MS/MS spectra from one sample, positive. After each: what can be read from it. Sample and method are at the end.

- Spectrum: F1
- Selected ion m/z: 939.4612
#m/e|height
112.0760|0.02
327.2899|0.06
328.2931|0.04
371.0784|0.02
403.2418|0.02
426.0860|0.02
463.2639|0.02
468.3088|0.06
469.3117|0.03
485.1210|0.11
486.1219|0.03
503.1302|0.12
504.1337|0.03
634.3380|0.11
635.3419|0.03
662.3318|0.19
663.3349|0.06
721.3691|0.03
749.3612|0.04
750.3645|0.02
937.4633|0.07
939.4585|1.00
Not annotated. Observed at 13.1 min.

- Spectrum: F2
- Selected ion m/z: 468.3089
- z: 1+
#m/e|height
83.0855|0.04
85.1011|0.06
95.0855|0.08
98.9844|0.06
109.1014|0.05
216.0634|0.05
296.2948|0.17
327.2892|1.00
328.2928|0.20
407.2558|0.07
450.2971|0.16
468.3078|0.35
LPE 17:0, C22H46NO7P, [M+H]+; lysophosphatidylethanolamine by its class-specific fragments. Branching and the place of the chain on the backbone are not determined. Observed at 13.1 min.
Annotated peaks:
  83.0855 C6H11+
  85.1011 C6H13+
  95.0855 C7H11+
  98.9844 H4O4P+
  109.1014 C8H13+
  216.0634 C5H15NO6P+
  296.2948 C19H38NO+
  327.2892 C20H39O3+
  407.2558 C20H40O6P+
  450.2971 C22H45NO6P+
  468.3078 C22H47NO7P+ (precursor)

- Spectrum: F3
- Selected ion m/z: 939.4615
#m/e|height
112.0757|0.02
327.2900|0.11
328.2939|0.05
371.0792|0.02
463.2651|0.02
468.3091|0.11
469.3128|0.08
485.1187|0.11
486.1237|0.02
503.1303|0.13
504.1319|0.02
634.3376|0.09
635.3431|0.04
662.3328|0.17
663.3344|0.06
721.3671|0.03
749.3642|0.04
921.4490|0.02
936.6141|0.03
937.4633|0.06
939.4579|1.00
Unassigned. Observed at 13.1 min.

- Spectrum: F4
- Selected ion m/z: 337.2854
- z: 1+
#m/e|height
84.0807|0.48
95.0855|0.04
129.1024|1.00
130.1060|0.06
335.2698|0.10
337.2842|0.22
Composition C20H37N2O2+; not identified further. Class: Carboxylic acids and derivatives. Observed at 13.2 min.
Chance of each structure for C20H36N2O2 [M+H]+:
  CCCCCCCCCCCC=CC(=O)NC1CCCCNC1=O (in silico) 0.12
  not listed 0.88
Annotated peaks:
  84.0807 C5H10N+
  95.0855 C7H11+
  129.1024 C6H13N2O+
  337.2842 C20H37N2O2+ (precursor)

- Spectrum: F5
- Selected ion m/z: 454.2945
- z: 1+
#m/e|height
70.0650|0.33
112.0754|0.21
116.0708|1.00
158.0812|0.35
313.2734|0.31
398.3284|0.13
[M+H]+ of LPE 16:0, C21H44NO7P (rule-based lipid annotation). Branching and the place of the chain on the backbone are not determined. Observed at 13.2 min.
Annotated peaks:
  70.0650 C4H8N+
  112.0754 C6H10NO+
  116.0708 C5H10NO2+
  158.0812 C7H12NO3+
  313.2734 C19H37O3+

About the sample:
Sample origin: Vibrio coralliilyticus
Instrument: impact II
Material: bacterial culture from coral isolate
Extract: fresh (wet) material
Repository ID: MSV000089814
